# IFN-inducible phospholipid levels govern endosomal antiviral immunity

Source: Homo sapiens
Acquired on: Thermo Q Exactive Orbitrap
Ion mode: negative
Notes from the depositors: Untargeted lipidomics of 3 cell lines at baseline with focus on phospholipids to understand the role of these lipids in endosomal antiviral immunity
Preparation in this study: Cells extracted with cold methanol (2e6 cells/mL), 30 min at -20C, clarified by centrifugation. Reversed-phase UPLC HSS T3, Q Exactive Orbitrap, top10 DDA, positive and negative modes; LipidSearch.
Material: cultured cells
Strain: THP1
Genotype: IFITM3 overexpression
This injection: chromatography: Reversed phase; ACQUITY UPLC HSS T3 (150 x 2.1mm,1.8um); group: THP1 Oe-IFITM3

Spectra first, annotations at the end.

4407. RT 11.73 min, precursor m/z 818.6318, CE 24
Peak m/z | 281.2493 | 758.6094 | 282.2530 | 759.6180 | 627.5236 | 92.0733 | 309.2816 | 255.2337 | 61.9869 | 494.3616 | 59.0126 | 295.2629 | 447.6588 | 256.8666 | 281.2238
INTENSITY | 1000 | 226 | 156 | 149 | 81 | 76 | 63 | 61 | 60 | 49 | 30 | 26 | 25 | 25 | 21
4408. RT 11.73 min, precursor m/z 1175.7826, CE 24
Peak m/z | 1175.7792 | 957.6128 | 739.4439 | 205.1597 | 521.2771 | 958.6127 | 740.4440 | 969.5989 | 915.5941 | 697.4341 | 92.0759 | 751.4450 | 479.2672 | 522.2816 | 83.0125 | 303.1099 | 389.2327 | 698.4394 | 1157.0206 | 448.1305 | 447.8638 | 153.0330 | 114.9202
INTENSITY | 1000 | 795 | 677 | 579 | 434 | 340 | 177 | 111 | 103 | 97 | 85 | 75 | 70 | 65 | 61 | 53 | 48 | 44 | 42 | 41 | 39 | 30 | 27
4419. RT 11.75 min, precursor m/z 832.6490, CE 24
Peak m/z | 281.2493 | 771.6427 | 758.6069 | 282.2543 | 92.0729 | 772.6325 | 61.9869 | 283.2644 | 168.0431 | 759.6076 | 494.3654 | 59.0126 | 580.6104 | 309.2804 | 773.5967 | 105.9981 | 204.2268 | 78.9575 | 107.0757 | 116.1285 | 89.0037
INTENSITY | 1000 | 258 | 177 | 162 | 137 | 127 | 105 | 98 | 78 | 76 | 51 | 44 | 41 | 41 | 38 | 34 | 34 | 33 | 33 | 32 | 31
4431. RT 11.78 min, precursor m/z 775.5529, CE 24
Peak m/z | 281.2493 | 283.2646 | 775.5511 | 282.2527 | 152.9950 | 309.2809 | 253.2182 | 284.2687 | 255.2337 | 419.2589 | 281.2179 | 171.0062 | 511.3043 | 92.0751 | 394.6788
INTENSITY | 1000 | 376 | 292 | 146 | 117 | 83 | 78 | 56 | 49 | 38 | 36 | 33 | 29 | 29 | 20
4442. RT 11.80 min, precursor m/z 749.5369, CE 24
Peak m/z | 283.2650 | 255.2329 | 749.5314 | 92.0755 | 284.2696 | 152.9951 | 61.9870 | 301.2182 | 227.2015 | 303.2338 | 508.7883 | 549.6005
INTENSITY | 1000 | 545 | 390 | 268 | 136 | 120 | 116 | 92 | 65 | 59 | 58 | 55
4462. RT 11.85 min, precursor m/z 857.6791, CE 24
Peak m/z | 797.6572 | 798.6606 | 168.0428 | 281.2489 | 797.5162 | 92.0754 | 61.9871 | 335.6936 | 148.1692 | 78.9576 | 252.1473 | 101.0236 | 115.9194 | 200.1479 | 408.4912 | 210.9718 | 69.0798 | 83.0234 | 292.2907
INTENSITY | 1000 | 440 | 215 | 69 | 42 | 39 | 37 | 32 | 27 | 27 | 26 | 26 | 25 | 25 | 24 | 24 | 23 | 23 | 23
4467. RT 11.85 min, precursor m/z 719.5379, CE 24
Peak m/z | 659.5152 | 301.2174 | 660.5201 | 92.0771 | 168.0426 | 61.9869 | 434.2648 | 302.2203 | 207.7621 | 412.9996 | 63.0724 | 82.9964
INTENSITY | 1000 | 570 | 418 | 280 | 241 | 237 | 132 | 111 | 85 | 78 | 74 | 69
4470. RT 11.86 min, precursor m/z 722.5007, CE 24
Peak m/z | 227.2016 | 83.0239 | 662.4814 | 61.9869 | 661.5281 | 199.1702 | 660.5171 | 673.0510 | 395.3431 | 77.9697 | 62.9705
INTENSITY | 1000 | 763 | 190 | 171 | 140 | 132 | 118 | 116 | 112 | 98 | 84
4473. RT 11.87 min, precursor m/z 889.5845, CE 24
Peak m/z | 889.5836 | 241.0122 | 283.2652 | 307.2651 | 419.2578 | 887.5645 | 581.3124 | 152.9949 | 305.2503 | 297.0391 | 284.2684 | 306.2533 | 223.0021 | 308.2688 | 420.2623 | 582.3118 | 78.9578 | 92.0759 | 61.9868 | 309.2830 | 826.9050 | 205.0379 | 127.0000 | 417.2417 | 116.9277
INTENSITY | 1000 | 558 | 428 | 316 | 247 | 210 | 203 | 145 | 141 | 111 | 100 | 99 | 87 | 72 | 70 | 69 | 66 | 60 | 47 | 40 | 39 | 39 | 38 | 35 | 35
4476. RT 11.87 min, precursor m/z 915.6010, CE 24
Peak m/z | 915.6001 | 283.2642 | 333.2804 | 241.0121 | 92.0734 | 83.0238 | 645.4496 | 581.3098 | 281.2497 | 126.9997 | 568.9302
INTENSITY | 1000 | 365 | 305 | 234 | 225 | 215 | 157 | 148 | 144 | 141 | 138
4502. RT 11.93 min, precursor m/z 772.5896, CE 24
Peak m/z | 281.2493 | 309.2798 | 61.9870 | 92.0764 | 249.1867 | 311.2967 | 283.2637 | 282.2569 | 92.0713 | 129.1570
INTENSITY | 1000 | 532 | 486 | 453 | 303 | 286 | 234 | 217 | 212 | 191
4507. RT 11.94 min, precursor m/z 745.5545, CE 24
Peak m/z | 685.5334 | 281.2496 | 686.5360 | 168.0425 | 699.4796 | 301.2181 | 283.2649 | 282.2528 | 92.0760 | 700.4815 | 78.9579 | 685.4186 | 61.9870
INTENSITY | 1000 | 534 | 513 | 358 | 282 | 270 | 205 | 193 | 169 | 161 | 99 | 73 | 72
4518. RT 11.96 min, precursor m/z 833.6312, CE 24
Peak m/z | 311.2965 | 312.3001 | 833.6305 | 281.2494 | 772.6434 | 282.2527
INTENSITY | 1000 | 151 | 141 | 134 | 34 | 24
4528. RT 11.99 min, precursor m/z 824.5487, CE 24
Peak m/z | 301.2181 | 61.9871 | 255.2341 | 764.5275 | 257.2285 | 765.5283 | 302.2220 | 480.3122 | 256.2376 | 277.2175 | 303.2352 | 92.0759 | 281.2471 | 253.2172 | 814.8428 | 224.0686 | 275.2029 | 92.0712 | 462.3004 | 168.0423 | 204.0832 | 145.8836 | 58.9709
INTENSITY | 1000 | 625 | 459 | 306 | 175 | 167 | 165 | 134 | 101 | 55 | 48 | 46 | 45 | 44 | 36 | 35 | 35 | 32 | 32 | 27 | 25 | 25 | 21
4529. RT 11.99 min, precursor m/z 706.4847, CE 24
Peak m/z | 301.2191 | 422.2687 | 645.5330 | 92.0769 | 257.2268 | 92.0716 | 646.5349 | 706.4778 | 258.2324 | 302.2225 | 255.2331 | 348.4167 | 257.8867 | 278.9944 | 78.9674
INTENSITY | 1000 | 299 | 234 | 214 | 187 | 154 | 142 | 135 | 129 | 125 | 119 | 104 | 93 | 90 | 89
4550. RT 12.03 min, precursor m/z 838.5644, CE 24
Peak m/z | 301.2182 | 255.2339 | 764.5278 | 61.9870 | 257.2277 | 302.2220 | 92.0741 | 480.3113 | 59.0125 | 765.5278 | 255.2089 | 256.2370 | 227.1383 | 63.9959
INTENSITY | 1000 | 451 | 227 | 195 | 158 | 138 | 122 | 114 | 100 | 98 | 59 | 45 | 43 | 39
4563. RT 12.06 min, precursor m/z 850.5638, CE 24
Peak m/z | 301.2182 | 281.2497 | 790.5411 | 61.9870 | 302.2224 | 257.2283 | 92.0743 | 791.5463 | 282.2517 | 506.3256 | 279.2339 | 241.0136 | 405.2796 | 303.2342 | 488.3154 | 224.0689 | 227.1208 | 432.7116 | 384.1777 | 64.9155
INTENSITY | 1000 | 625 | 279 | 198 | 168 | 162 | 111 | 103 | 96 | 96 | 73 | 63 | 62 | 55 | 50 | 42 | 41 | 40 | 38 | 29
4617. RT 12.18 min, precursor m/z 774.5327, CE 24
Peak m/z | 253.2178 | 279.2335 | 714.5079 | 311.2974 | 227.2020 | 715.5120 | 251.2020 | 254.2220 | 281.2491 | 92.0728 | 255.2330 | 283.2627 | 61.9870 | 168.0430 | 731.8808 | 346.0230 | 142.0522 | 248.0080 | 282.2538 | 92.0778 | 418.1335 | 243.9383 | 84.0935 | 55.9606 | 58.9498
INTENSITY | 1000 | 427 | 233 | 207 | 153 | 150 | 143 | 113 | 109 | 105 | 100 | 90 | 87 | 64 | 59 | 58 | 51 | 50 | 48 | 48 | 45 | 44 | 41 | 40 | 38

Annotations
4407 (818.6318): Likely formula C44H88NO7P ([M+HCOO]-, ion C45H89NO9P-).
4408 (1175.7826): Level 3: C73H108O12 | [M-H]- | Antioxidant 1010 or isomer | CC(C)(C)c1cc(CCC(=O)OCC(COC(=O)CCc2cc(C(C)(C)C)c(O)c(C(C)(C)C)c2)(COC(=O)CCc2cc(C(C)(C)C)c(O)c(C(C)(C)C)c2)COC(=O)CCc2cc(C(C)(C)C)c(O)c(C(C)(C)C)c2)cc(C(C)(C)C)c1O. Class: Organic acids and derivatives > Carboxylic acids and derivatives.
4419 (832.6490): Ion formula C46H91NO9P-; adduct and structure open. Likely class: Glycerophospholipids.
4431 (775.5529): Fragments are those of a phosphatidylglycerol (or its isomer BMP). Mass fits PG 18:0_18:1, C42H81O10P, as [M-H]-.
4442 (749.5369): Lipid: PG 16:0_18:0 (C40H79O10P, [M-H]-). Branching and the place of the chain on the backbone are not determined.
4462 (857.6791): Level 3: SM 42:2;O2 | C47H93N2O6P | [M+HCOO]-.
4467 (719.5379): sphingomyelin; SM 32:1;O2; C37H75N2O6P; [M+HCOO]-.
4470 (722.5007): Fragments are those of a phosphatidylcholine. Mass fits PC 14:0_14:0, C36H72NO8P, as [M+HCOO]-.
4473 (889.5845): PI 18:0_20:2, C47H87O13P, [M-H]-; phosphatidylinositol by its class-specific fragments.
4476 (915.6010): Peaks explained: 645.4496 C35H66O8P-, 333.2804 C22H37O2-, 283.2642 C18H35O2-, 241.0121 C6H10O8P-. phosphatidylinositol; PI 18:0_22:3; C49H89O13P; [M-H]-.
4502 (772.5896): Ion formula C43H83NO8P-; adduct and structure open.
4507 (745.5545): Level 3: SM 34:2;O2 | C39H77N2O6P | [M+HCOO]-.
4518 (833.6312): phosphatidylglycerol (or its isomer BMP); PG 20:0_20:0; C46H91O10P; [M-H]-. The spectrum gives chain length, not branching or attachment site.
4528 (824.5487): Lipid: PC 16:0_20:5 (C44H78NO8P, [M+HCOO]-).
4529 (706.4847): Likely formula C40H70NO7P ([M-H]-, ion C40H69NO7P-). Likely class: Glycerophospholipids. Estimated probability 0.92.
4550 (838.5644): PC 16:0_20:5, C44H78NO8P, [M+CH3COO]-; phosphatidylcholine by its class-specific fragments.
4563 (850.5638): [M+HCOO]- of PC 18:1_20:5, C46H80NO8P (rule-based lipid annotation).
4617 (774.5327): PC 16:1_16:1, C40H76NO8P, [M+HCOO]-; phosphatidylcholine by its class-specific fragments.
